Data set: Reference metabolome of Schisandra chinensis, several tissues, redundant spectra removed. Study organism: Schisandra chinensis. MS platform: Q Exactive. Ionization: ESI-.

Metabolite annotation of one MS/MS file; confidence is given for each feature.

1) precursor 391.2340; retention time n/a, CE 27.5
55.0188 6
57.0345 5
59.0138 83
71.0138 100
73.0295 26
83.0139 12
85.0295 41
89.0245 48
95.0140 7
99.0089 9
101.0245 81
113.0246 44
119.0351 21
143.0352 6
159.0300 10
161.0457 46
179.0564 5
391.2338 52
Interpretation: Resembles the [M-H]- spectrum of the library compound (CC(O)C=CC1C(C)C(OC2OC(CO)C(O)C(O)C2O)C(O)CC1(C)C, m/z 389.2181); the precursor differs by +H2. That gives C19H36O8 ([M-H]-). The link is tentative.
Fragment ions: m/z 55.0188 C3H3O-; m/z 57.0345 C3H5O-; m/z 59.0138 C2H3O2-; m/z 71.0138 C3H3O2-; m/z 73.0295 C3H5O2-; m/z 83.0139 C4H3O2-; m/z 85.0295 C4H5O2-; m/z 89.0245 C3H5O3-; m/z 95.0140 C5H3O2-; m/z 99.0089 C4H3O3-; m/z 101.0245 C4H5O3-; m/z 113.0246 C5H5O3-; m/z 119.0351 C4H7O4-; m/z 143.0352 C6H7O4-; m/z 159.0300 C6H7O5-; m/z 161.0457 C6H9O5-; m/z 391.2338 C19H35O8- precursor

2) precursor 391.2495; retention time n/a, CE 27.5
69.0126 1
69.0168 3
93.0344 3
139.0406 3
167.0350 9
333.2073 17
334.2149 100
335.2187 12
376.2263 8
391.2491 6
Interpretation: C23H35O5-; most likely C23H36O5 as [M-H]-. No structure assigned.
Fragment ions: m/z 167.0350 C8H7O4-; m/z 333.2073 C20H29O4- loss of C3H6O; m/z 334.2149 C20H30O4-•; m/z 391.2491 C23H35O5- precursor

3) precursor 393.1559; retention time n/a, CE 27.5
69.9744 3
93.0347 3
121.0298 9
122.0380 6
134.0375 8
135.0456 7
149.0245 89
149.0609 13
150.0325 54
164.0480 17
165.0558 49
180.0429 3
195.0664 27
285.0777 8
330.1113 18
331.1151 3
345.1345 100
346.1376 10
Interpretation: C20H25O8-; most likely C20H26O8 as [M-H]-. No structure assigned.
Candidates for C20H26O8 [M-H]-, with the chance of each: 30% COc1cc(C(O)C(CO)Oc2c(OC)cc(C(C)O)cc2OC)ccc1O; 7% COc1cc(C(O)C(CO)Oc2ccc(CC(O)CO)cc2OC)ccc1O; 3% COc1cc(C(O)C(CO)Oc2ccc(C(O)CCO)cc2OC)ccc1O (in silico); 60% none of these
Fragment ions: m/z 121.0298 C7H5O2-; m/z 135.0456 C8H7O2-; m/z 149.0245 C8H5O3-; m/z 149.0609 C9H9O2-; m/z 150.0325 C8H6O3-•; m/z 164.0480 C9H8O3-•; m/z 165.0558 C9H9O3-; m/z 195.0664 C10H11O4-; m/z 330.1113 C18H18O6-•; m/z 345.1345 C19H21O6- loss of CH4O2

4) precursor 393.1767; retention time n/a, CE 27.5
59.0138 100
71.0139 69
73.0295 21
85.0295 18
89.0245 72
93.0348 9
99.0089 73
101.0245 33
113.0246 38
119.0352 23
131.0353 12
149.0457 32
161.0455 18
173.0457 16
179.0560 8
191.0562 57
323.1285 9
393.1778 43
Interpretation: The ion is C17H29O10-. Class: Fatty Acyls.
Fragment ions: m/z 59.0138 C2H3O2-; m/z 71.0139 C3H3O2-; m/z 73.0295 C3H5O2-; m/z 85.0295 C4H5O2-; m/z 89.0245 C3H5O3-; m/z 93.0348 C6H5O-; m/z 99.0089 C4H3O3-; m/z 101.0245 C4H5O3-; m/z 113.0246 C5H5O3-; m/z 119.0352 C4H7O4-; m/z 131.0353 C5H7O4-; m/z 149.0457 C5H9O5-; m/z 161.0455 C6H9O5-; m/z 173.0457 C7H9O5-; m/z 179.0560 C6H11O6-; m/z 191.0562 C7H11O6-; m/z 393.1778 C17H29O10- precursor

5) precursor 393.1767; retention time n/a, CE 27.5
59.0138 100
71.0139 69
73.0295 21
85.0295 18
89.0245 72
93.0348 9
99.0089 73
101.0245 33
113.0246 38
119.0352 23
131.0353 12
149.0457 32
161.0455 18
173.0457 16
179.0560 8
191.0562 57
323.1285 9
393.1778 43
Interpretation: The ion is C17H29O10-.
Fragment ions: m/z 59.0138 C2H3O2-; m/z 71.0139 C3H3O2-; m/z 73.0295 C3H5O2-; m/z 85.0295 C4H5O2-; m/z 89.0245 C3H5O3-; m/z 93.0348 C6H5O-; m/z 99.0089 C4H3O3-; m/z 101.0245 C4H5O3-; m/z 113.0246 C5H5O3-; m/z 119.0352 C4H7O4-; m/z 131.0353 C5H7O4-; m/z 149.0457 C5H9O5-; m/z 161.0455 C6H9O5-; m/z 173.0457 C7H9O5-; m/z 179.0560 C6H11O6-; m/z 191.0562 C7H11O6-; m/z 393.1778 C17H29O10- precursor

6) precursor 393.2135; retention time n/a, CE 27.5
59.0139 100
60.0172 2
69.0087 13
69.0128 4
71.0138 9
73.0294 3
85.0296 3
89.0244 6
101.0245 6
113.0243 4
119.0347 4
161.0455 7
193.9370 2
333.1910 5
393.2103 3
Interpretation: The ion is C18H33O9-.
Fragment ions: m/z 59.0139 C2H3O2-; m/z 71.0138 C3H3O2-; m/z 89.0244 C3H5O3-; m/z 101.0245 C4H5O3-; m/z 113.0243 C5H5O3-; m/z 161.0455 C6H9O5-; m/z 393.2103 C18H33O9- precursor

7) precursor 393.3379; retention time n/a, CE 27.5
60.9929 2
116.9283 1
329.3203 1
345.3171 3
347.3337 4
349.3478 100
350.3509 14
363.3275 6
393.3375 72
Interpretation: C25H45O3-; most likely C25H46O3 as [M-H]-. No structure assigned.
Candidates for C25H46O3 [M-H]-, with the chance of each: 16% 3-octadecyl-7-oxabicyclo[4.1.0]heptane-3-carboxylic acid, CCCCCCCCCCCCCCCCCCC1(C(=O)O)CCC2OC2C1; 84% none of these
Fragment ions: m/z 349.3478 C24H45O- loss of CO2; m/z 363.3275 C24H43O2- loss of CH2O; m/z 393.3375 C25H45O3- precursor

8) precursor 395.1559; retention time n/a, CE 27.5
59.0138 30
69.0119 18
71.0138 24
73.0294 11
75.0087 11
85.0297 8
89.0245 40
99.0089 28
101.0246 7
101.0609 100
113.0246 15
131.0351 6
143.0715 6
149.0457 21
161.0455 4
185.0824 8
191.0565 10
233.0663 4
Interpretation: The ion is C16H27O11-.
Fragment ions: m/z 59.0138 C2H3O2-; m/z 71.0138 C3H3O2-; m/z 73.0294 C3H5O2-; m/z 75.0087 C2H3O3-; m/z 85.0297 C4H5O2-; m/z 89.0245 C3H5O3-; m/z 99.0089 C4H3O3-; m/z 101.0246 C4H5O3-; m/z 101.0609 C5H9O2-; m/z 113.0246 C5H5O3-; m/z 131.0351 C5H7O4-; m/z 143.0715 C7H11O3-; m/z 149.0457 C5H9O5-; m/z 161.0455 C6H9O5-; m/z 185.0824 C9H13O4-; m/z 191.0565 C7H11O6-; m/z 233.0663 C9H13O7-

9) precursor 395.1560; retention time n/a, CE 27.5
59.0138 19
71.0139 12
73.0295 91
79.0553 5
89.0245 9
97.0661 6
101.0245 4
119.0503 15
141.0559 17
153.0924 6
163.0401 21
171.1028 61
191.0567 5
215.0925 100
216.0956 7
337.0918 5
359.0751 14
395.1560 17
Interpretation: The ion is C16H27O11-.
Fragment ions: m/z 59.0138 C2H3O2-; m/z 71.0139 C3H3O2-; m/z 73.0295 C3H5O2-; m/z 79.0553 C6H7-; m/z 89.0245 C3H5O3-; m/z 97.0661 C6H9O-; m/z 119.0503 C8H7O-; m/z 141.0559 C7H9O3-; m/z 153.0924 C9H13O2-; m/z 163.0401 C9H7O3-; m/z 171.1028 C9H15O3-; m/z 191.0567 C7H11O6-; m/z 215.0925 C10H15O5-; m/z 395.1560 C16H27O11- precursor

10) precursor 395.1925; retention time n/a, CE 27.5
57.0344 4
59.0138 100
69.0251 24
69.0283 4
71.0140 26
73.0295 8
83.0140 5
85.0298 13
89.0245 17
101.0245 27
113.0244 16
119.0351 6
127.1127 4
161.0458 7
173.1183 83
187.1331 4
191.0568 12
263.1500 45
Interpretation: The ion is C17H31O10-.
Fragment ions: m/z 57.0344 C3H5O-; m/z 59.0138 C2H3O2-; m/z 71.0140 C3H3O2-; m/z 73.0295 C3H5O2-; m/z 83.0140 C4H3O2-; m/z 85.0298 C4H5O2-; m/z 89.0245 C3H5O3-; m/z 101.0245 C4H5O3-; m/z 113.0244 C5H5O3-; m/z 119.0351 C4H7O4-; m/z 161.0458 C6H9O5-; m/z 173.1183 C9H17O3-; m/z 191.0568 C7H11O6-; m/z 263.1500 C12H23O6-

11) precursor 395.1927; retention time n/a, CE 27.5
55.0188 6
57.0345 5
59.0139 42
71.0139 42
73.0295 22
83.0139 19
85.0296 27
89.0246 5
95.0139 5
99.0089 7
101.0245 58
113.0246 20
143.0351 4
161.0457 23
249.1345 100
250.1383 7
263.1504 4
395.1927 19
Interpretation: The ion is C17H31O10-.
Fragment ions: m/z 55.0188 C3H3O-; m/z 57.0345 C3H5O-; m/z 59.0139 C2H3O2-; m/z 71.0139 C3H3O2-; m/z 73.0295 C3H5O2-; m/z 83.0139 C4H3O2-; m/z 85.0296 C4H5O2-; m/z 89.0246 C3H5O3-; m/z 95.0139 C5H3O2-; m/z 99.0089 C4H3O3-; m/z 101.0245 C4H5O3-; m/z 113.0246 C5H5O3-; m/z 161.0457 C6H9O5-; m/z 249.1345 C11H21O6-; m/z 263.1504 C12H23O6-; m/z 395.1927 C17H31O10- precursor

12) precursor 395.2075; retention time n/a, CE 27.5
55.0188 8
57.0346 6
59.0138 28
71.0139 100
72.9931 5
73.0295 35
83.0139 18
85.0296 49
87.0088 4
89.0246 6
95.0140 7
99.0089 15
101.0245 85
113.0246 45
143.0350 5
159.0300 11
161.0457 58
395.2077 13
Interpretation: C21H31O7-; most likely C21H32O7 as [M-H]-. No structure assigned.
Fragment ions: m/z 55.0188 C3H3O-; m/z 57.0346 C3H5O-; m/z 59.0138 C2H3O2-; m/z 71.0139 C3H3O2-; m/z 72.9931 C2HO3-; m/z 73.0295 C3H5O2-; m/z 83.0139 C4H3O2-; m/z 85.0296 C4H5O2-; m/z 87.0088 C3H3O3-; m/z 89.0246 C3H5O3-; m/z 95.0140 C5H3O2-; m/z 99.0089 C4H3O3-; m/z 101.0245 C4H5O3-; m/z 113.0246 C5H5O3-; m/z 143.0350 C6H7O4-; m/z 159.0300 C6H7O5-; m/z 161.0457 C6H9O5-; m/z 395.2077 C21H31O7- precursor

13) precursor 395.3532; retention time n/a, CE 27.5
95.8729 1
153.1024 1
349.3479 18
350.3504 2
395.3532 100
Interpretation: The ion is C25H47O3-.
Fragment ions: m/z 349.3479 C24H45O- loss of CH2O2; m/z 395.3532 C25H47O3- precursor

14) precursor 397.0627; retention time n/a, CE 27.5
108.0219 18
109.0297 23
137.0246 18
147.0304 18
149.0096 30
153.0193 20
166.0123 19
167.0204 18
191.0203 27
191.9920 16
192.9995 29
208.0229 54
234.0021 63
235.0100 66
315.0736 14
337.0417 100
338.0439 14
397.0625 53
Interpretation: Precursor ion composition C13H17O14-; no structure assigned.
Fragment ions: m/z 108.0219 C6H4O2-•; m/z 109.0297 C6H5O2-; m/z 137.0246 C7H5O3-; m/z 147.0304 C5H7O5-; m/z 149.0096 C4H5O6-; m/z 153.0193 C7H5O4-; m/z 167.0204 C4H7O7-; m/z 191.0203 C6H7O7-; m/z 191.9920 C5H4O8-•; m/z 192.9995 C5H5O8-; m/z 234.0021 C7H6O9-•; m/z 235.0100 C7H7O9-; m/z 337.0417 C11H13O12- loss of C2H4O2; m/z 397.0625 C13H17O14- precursor

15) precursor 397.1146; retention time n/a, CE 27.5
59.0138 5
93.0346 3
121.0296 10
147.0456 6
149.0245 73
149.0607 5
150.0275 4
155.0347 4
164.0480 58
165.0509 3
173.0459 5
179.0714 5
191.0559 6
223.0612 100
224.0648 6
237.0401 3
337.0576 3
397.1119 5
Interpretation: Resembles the [M-H]- spectrum of Sinapoyl malate (COc1cc(C=CC(=O)OC(CC(=O)O)C(=O)O)cc(OC)c1O, m/z 339.0722); the precursor differs by +C3H6O. So [M-H]- of C18H22O10. The link is tentative.
Fragment ions: m/z 93.0346 C6H5O-; m/z 121.0296 C7H5O2-; m/z 147.0456 C9H7O2-; m/z 149.0245 C8H5O3-; m/z 164.0480 C9H8O3-•; m/z 173.0459 C7H9O5-; m/z 179.0714 C10H11O3-; m/z 191.0559 C7H11O6-; m/z 223.0612 C11H11O5-; m/z 397.1119 C18H21O10- precursor

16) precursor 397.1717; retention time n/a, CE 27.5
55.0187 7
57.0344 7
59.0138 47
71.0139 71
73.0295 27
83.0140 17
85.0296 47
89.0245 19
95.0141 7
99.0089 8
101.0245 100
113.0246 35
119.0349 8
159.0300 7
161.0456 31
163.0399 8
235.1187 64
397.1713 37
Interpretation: The ion is C16H29O11-.
Fragment ions: m/z 55.0187 C3H3O-; m/z 57.0344 C3H5O-; m/z 59.0138 C2H3O2-; m/z 71.0139 C3H3O2-; m/z 73.0295 C3H5O2-; m/z 83.0140 C4H3O2-; m/z 85.0296 C4H5O2-; m/z 89.0245 C3H5O3-; m/z 95.0141 C5H3O2-; m/z 99.0089 C4H3O3-; m/z 101.0245 C4H5O3-; m/z 113.0246 C5H5O3-; m/z 119.0349 C4H7O4-; m/z 159.0300 C6H7O5-; m/z 161.0456 C6H9O5-; m/z 163.0399 C9H7O3-; m/z 235.1187 C10H19O6-; m/z 397.1713 C16H29O11- precursor

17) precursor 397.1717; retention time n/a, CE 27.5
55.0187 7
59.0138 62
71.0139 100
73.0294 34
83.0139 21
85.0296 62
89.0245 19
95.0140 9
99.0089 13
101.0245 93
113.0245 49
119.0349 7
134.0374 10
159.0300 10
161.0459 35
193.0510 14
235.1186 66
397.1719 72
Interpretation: The ion is C16H29O11-.
Fragment ions: m/z 55.0187 C3H3O-; m/z 59.0138 C2H3O2-; m/z 71.0139 C3H3O2-; m/z 73.0294 C3H5O2-; m/z 83.0139 C4H3O2-; m/z 85.0296 C4H5O2-; m/z 89.0245 C3H5O3-; m/z 95.0140 C5H3O2-; m/z 99.0089 C4H3O3-; m/z 101.0245 C4H5O3-; m/z 113.0245 C5H5O3-; m/z 119.0349 C4H7O4-; m/z 159.0300 C6H7O5-; m/z 161.0459 C6H9O5-; m/z 193.0510 C10H9O4-; m/z 235.1186 C10H19O6-; m/z 397.1719 C16H29O11- precursor

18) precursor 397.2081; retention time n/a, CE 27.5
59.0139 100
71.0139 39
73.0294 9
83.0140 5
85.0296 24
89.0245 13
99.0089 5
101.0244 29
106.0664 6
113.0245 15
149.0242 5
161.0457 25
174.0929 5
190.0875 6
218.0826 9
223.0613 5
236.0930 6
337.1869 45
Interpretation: The ion is C17H33O10-.
Fragment ions: m/z 59.0139 C2H3O2-; m/z 71.0139 C3H3O2-; m/z 73.0294 C3H5O2-; m/z 83.0140 C4H3O2-; m/z 85.0296 C4H5O2-; m/z 89.0245 C3H5O3-; m/z 99.0089 C4H3O3-; m/z 101.0244 C4H5O3-; m/z 113.0245 C5H5O3-; m/z 149.0242 C8H5O3-; m/z 161.0457 C6H9O5-; m/z 337.1869 C15H29O8- loss of C2H4O2

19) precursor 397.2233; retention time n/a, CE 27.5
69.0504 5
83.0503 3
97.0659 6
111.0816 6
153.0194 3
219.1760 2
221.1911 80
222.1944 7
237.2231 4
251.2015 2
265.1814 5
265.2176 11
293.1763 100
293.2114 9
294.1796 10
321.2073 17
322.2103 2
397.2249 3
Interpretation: C21H33O7-; most likely C21H34O7 as [M-H]-. No structure assigned.
Fragment ions: m/z 97.0659 C6H9O-; m/z 111.0816 C7H11O-; m/z 221.1911 C15H25O-; m/z 237.2231 C16H29O-; m/z 265.1814 C16H25O3-; m/z 265.2176 C17H29O2-; m/z 293.1763 C17H25O4-; m/z 321.2073 C19H29O4- loss of C2H4O3; m/z 397.2249 C21H33O7- precursor

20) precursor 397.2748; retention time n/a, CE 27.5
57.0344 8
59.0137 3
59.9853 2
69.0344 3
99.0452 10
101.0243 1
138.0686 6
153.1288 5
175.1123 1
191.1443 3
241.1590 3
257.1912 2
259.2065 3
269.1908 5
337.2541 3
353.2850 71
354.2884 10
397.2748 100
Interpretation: C26H37O3-; most likely C26H38O3 as [M-H]-. No structure assigned.
Candidates for C26H38O3 [M-H]-, with the chance of each: 9% C=CC(C=CC1(CC)C=C(CC)C2C(C)C(=O)C(CC)C2C1(CC)C(=O)O)=CC; 8% CC(C)=CC=CC(C)C1CCC2(C)CC3C4C(=CCC12)C(=O)OC4(O)CC3(C)C; 7% CCC(C)C1OC1(C)C1C(C)=CC2CC(C)=CCC2C1C=CCCC=CC(=O)O (in silico); 76% none of these
Fragment ions: m/z 57.0344 C3H5O-; m/z 59.0137 C2H3O2-; m/z 69.0344 C4H5O-; m/z 99.0452 C5H7O2-; m/z 153.1288 C10H17O-; m/z 269.1908 C19H25O-; m/z 337.2541 C24H33O- loss of C2H4O2; m/z 353.2850 C25H37O- loss of CO2; m/z 397.2748 C26H37O3- precursor
